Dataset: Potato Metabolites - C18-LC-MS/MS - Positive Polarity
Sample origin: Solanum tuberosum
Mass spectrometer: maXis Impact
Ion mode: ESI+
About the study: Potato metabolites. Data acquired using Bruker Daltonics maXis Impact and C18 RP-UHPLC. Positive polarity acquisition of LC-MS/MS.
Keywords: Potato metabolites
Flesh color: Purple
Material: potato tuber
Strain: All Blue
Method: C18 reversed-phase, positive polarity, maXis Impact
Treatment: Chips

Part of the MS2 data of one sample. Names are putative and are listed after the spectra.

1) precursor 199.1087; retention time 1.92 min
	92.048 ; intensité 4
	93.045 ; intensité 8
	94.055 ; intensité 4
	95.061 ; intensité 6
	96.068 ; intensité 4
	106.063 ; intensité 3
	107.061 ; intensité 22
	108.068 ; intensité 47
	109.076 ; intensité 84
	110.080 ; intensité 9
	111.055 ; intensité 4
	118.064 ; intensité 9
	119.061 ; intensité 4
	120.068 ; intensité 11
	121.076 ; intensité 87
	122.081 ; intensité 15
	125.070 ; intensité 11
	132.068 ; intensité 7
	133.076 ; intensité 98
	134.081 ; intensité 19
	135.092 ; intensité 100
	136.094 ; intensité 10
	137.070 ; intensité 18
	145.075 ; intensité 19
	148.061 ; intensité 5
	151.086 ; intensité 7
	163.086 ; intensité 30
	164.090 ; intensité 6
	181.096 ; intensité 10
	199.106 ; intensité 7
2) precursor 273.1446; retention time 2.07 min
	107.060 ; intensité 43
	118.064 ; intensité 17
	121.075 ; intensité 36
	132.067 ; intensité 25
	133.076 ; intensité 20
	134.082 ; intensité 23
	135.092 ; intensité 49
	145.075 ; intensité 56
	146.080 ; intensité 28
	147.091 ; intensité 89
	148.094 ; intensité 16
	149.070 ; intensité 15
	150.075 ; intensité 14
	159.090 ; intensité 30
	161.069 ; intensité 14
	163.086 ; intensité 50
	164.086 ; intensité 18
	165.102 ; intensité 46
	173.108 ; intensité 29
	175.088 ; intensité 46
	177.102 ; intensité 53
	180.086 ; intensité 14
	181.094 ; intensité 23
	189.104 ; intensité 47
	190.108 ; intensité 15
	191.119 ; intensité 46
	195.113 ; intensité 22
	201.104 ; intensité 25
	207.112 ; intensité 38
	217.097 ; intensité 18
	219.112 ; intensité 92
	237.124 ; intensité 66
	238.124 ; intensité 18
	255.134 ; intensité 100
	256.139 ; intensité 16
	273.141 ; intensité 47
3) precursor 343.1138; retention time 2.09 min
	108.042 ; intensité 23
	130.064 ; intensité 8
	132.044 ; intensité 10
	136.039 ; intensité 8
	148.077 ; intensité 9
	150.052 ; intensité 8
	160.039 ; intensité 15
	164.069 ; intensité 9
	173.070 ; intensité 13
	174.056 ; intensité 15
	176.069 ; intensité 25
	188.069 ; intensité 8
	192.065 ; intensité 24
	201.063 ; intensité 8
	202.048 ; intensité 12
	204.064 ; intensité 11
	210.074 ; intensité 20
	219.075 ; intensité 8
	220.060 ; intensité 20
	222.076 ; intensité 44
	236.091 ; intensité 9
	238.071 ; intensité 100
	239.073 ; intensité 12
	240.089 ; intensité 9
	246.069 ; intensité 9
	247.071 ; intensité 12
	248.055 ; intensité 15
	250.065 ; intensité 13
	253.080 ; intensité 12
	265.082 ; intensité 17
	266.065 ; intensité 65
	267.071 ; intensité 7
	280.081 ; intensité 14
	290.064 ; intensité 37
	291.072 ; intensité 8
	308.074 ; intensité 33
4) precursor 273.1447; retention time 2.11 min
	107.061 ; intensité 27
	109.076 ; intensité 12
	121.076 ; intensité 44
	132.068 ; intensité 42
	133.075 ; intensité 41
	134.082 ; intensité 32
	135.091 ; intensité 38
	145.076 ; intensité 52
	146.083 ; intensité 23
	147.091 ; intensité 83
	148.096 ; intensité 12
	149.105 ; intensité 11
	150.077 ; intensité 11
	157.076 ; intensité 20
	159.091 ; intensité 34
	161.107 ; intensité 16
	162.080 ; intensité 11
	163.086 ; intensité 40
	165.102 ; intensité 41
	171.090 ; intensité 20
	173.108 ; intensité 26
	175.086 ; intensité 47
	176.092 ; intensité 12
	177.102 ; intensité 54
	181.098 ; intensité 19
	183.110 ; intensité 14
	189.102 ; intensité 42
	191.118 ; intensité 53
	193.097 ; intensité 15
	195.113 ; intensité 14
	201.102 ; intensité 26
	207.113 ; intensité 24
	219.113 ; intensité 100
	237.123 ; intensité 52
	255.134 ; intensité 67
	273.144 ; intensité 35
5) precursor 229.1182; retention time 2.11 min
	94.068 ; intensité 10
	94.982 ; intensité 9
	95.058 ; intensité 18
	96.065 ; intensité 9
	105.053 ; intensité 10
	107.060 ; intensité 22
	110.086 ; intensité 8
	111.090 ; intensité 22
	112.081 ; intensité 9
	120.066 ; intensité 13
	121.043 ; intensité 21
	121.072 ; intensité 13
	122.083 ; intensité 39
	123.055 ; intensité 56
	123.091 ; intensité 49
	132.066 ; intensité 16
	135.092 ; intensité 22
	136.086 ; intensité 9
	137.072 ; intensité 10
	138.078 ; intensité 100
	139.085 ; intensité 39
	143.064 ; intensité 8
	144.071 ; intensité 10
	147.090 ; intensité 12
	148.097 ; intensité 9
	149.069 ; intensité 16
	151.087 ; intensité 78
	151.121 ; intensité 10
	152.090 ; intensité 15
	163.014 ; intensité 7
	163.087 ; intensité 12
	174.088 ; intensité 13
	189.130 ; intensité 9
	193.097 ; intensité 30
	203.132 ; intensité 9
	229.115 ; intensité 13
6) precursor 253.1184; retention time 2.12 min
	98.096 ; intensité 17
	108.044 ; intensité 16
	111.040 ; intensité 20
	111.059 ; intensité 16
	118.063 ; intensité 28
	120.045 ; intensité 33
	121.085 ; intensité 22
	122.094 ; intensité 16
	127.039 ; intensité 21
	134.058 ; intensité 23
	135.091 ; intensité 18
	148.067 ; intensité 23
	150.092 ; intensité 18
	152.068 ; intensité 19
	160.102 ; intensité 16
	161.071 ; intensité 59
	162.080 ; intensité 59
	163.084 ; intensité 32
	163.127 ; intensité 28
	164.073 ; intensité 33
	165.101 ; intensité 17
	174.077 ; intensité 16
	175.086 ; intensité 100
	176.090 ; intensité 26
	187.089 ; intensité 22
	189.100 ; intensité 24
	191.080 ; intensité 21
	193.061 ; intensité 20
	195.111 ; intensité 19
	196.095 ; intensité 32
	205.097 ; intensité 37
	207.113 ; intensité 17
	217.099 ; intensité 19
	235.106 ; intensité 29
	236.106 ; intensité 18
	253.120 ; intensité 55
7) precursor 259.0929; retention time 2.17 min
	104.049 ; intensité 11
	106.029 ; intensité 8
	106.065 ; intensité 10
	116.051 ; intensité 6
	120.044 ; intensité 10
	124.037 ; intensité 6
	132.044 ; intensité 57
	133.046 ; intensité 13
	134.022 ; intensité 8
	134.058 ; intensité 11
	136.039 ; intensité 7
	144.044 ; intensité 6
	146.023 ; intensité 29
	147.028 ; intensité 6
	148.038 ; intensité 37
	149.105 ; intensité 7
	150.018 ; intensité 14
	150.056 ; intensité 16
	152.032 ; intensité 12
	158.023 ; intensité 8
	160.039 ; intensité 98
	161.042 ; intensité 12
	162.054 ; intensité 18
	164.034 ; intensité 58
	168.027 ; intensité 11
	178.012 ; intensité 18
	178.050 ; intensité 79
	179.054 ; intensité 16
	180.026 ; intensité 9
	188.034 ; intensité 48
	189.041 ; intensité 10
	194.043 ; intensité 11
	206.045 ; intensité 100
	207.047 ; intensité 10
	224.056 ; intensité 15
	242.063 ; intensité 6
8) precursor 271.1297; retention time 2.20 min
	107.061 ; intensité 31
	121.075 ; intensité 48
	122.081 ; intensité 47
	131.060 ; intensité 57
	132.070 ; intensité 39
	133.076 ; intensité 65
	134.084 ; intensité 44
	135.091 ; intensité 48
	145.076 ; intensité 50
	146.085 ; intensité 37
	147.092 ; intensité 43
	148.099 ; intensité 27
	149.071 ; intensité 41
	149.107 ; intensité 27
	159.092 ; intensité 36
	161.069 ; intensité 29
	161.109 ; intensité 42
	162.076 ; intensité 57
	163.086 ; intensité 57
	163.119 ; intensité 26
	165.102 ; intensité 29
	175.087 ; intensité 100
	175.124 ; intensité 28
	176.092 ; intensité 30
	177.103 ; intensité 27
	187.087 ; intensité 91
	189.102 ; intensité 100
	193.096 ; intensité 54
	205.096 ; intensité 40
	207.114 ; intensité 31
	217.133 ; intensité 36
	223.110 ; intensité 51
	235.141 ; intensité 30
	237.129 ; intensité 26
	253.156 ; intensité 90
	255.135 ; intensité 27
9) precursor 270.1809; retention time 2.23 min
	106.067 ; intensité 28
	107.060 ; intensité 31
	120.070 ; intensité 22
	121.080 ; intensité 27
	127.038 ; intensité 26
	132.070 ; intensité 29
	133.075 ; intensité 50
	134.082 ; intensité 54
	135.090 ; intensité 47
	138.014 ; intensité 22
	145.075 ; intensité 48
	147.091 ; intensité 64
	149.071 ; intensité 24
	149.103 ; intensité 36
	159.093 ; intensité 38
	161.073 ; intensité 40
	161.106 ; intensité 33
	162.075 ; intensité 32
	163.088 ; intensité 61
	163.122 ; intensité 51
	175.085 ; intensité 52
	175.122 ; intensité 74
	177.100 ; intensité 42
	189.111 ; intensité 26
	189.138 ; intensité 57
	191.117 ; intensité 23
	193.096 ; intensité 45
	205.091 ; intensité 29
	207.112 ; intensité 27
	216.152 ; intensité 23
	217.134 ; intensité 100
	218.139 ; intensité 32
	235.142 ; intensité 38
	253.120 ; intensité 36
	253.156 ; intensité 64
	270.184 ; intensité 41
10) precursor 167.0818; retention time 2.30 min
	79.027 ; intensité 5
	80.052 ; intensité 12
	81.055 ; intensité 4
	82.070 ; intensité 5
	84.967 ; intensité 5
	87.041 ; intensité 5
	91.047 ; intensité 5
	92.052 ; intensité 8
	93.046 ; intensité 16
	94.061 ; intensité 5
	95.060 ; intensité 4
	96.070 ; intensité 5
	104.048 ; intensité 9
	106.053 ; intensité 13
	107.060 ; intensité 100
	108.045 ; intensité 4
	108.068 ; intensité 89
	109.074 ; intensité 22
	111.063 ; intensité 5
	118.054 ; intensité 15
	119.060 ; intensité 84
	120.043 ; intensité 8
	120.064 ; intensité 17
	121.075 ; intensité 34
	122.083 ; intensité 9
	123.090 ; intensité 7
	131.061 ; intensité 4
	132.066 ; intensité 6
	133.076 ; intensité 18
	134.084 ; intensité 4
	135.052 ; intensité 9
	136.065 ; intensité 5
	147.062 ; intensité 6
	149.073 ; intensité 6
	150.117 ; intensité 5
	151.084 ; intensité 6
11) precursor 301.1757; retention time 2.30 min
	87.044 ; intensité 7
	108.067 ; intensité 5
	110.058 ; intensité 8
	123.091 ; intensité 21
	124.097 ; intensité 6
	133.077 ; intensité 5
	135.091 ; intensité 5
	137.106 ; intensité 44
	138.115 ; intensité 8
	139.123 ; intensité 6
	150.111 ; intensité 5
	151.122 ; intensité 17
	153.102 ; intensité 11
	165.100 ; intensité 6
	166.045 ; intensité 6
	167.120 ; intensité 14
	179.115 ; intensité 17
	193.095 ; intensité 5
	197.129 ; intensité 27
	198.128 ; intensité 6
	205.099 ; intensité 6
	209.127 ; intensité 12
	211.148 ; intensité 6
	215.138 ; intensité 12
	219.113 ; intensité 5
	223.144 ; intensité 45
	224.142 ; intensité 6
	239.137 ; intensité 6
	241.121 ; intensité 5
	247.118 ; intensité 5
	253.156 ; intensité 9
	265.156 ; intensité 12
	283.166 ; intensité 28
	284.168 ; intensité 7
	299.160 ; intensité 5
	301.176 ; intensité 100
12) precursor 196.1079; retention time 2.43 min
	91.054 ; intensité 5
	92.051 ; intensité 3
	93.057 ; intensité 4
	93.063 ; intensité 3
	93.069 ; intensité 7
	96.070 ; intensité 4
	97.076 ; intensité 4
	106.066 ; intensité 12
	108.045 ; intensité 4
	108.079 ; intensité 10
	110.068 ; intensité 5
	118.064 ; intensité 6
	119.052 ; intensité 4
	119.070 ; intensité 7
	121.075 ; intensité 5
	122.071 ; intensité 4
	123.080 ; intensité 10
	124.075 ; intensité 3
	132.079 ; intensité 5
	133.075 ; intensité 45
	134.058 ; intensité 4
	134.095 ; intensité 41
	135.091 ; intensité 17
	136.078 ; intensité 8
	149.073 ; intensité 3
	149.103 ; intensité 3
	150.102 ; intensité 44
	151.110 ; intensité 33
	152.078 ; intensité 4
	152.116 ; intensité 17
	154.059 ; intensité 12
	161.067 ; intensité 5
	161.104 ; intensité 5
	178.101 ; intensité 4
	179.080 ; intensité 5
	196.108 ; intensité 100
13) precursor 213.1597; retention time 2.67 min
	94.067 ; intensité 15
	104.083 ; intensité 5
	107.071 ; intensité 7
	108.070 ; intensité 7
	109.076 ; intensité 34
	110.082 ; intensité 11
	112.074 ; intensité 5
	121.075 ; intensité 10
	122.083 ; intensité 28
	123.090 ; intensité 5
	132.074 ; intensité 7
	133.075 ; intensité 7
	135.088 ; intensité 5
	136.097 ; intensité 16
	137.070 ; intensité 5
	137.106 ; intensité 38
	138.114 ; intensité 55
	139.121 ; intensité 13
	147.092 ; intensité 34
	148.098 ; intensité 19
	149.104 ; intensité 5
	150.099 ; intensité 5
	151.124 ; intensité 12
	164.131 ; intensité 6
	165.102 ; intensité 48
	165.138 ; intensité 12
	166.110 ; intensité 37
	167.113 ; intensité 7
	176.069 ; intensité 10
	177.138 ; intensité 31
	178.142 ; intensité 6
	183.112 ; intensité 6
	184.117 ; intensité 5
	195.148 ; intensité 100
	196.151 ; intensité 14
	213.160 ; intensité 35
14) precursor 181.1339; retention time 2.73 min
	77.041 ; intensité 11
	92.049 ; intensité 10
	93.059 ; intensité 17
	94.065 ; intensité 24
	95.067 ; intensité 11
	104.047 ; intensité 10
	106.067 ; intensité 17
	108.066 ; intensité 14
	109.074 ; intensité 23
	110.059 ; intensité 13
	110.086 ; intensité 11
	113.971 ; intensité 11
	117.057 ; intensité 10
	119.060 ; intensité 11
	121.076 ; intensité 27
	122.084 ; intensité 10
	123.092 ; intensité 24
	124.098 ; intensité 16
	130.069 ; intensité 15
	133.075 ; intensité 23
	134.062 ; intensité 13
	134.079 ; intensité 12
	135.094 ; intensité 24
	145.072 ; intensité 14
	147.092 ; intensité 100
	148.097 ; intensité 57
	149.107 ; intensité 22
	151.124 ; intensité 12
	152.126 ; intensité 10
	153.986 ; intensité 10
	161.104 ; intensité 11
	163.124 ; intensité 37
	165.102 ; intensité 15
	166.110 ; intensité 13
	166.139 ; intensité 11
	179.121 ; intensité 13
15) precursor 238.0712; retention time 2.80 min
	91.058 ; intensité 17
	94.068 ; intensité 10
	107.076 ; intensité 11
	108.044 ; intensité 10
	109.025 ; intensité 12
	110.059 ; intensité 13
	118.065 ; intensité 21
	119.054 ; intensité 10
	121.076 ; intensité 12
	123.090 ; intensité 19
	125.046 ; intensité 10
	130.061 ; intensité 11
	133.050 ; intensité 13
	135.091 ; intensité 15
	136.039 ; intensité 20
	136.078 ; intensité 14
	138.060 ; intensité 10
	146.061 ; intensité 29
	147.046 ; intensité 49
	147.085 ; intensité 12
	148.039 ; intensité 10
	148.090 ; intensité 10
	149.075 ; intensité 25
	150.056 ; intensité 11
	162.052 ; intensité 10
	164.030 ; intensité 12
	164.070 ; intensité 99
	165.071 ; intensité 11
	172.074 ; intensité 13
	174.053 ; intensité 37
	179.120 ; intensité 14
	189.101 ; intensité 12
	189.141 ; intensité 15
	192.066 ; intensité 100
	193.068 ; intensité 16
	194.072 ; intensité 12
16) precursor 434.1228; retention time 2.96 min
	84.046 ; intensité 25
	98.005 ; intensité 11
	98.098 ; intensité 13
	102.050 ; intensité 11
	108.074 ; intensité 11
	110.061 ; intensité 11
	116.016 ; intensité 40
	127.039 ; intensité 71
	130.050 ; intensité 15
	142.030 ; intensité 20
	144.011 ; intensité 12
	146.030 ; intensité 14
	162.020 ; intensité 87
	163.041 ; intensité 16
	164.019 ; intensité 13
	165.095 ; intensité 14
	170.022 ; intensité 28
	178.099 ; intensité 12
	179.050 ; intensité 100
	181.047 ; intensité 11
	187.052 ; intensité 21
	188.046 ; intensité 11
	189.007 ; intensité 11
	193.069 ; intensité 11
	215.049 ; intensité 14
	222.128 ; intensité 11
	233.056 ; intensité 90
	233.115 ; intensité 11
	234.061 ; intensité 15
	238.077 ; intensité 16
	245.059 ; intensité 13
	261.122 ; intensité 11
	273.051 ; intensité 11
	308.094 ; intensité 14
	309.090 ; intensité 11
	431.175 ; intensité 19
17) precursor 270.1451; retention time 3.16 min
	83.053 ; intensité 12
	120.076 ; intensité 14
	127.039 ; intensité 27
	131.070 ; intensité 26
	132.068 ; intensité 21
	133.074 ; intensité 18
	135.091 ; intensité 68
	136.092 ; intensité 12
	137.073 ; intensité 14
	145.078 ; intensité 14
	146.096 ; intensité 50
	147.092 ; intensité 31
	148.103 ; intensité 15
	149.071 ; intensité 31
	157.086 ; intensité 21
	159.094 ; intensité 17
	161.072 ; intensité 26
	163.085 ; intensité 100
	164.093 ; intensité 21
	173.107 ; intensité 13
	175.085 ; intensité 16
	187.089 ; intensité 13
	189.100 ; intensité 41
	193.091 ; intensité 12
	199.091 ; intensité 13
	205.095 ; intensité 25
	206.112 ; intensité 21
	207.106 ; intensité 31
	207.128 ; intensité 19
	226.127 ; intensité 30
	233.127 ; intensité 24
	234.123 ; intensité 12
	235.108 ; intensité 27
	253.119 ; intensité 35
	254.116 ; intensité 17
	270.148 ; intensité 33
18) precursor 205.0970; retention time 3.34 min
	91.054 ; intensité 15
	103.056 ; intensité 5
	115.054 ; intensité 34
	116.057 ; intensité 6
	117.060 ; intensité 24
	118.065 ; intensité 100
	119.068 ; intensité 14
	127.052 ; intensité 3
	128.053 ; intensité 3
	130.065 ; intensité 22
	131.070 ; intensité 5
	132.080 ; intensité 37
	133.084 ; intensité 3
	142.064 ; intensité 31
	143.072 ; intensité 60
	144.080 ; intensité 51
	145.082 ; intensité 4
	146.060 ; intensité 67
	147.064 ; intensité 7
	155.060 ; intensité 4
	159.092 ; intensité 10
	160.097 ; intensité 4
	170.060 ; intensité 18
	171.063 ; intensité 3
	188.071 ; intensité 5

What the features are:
1 (199.1087): Ion C9H15N2O3+, likely [M+H]+ of C9H14N2O3; structure open. Likely class: Diazines.
Possible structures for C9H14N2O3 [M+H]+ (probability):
2-Methyl-3-(2',3',4'-trihydroxybutyl)pyrazine, Cc1nccnc1CC(O)C(O)CO: 0.36
4-(6-methylpyrazin-2-yl)butane-1,2,3-triol, Cc1cncc(CC(O)C(O)CO)n1: 0.17
something else: 0.47
2 (273.1446): Ion C12H21N2O5+, likely [M+H]+ of C12H20N2O5; structure open. Likely class: Diazines.
Possible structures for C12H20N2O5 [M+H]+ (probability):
4-[5-(3,4-dihydroxybutyl)pyrazin-2-yl]butane-1,2,3-triol, OCC(O)CCc1cnc(CC(O)C(O)CO)cn1: 0.18
something else: 0.82
3 (343.1138): Composition C14H19N2O8+; not identified further. Estimated probability 0.97.
4 (273.1447): Ion C12H21N2O5+, likely [M+H]+ of C12H20N2O5; structure open. Likely class: Diazines. Estimated probability 0.99.
Possible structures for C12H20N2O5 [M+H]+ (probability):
4-[5-(3,4-dihydroxybutyl)pyrazin-2-yl]butane-1,2,3-triol, OCC(O)CCc1cnc(CC(O)C(O)CO)cn1: 0.18
something else: 0.82
5 (229.1182): Ion C10H17N2O4+, likely [M+H]+ of C10H16N2O4; structure open. Likely class: Diazines.
Possible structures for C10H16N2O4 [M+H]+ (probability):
1-(5-ethylpyrazin-2-yl)butane-1,2,3,4-tetrol, CCc1cnc(C(O)C(O)C(O)CO)cn1: 0.18
1-(6-ethylpyrazin-2-yl)butane-1,2,3,4-tetrol, CCc1cncc(C(O)C(O)C(O)CO)n1: 0.14
1-(5,6-dimethylpyrazin-2-yl)butane-1,2,3,4-tetrol, Cc1ncc(C(O)C(O)C(O)CO)nc1C: 0.04
something else: 0.64
6 (253.1184): Best ion formula, uncertain: C12H17N2O4+. Estimated probability 0.84.
7 (259.0929): Composition C10H15N2O6+; not identified further.
8 (271.1297): Ion C12H19N2O5+, likely [M+H]+ of C12H18N2O5; structure open. Estimated probability 0.90.
Possible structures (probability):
OCC(O)C=Cc1cnc(CC(O)C(O)CO)cn1 as [M+H]+: 0.33
4-[6-(2,3,4-trihydroxybutyl)pyrazin-2-yl]butane-1,2,3-triol, OCC(O)C(O)Cc1cncc(CC(O)C(O)CO)n1 as [M+H-H2O]+: 0.06
something else: 0.61
9 (270.1809): Best ion formula, uncertain: C13H24N3O3+.
10 (167.0818): Ion C8H11N2O2+, likely [M+H]+ of C8H10N2O2; structure open. Estimated probability 0.76.
Possible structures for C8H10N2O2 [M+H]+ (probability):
[(7S)-7,8-dihydro-5H-pyrano[3,4-b]pyrazin-7-yl]methanol, OCC1Cc2nccnc2CO1: 0.25
5,7,8,9-tetrahydrooxepino[3,4-b]pyrazin-8-ol, OC1COCc2nccnc2C1: 0.21
something else: 0.54
11 (301.1757): C14H25N2O5+ fits the precursor and fragments; [M+H]+ of C14H24N2O5. Structure not assigned.
12 (196.1079): Composition C9H14N3O2+; not identified further.
13 (213.1597): Composition C11H21N2O2+; not identified further. Estimated probability 0.99.
14 (181.1339): Ion C10H17N2O+, likely [M+H]+ of C10H16N2O; structure open. Estimated probability 0.97.
15 (238.0712): Composition C11H12NO5+; not identified further. Estimated probability 0.97.
16 (434.1228): Ion C16H24N3O9S+, likely [M+H]+ of C16H23N3O9S; structure open. Likely class: Carboxylic acids and derivatives. Estimated probability 0.91.
17 (270.1451): Best ion formula, uncertain: C12H20N3O4+.
18 (205.0970): Level 2: Tryptophan | C11H12N2O2 | [M+H]+ | NC(Cc1c[nH]c2ccccc12)C(=O)O. Compound class: Organoheterocyclic compounds / Indoles and derivatives.
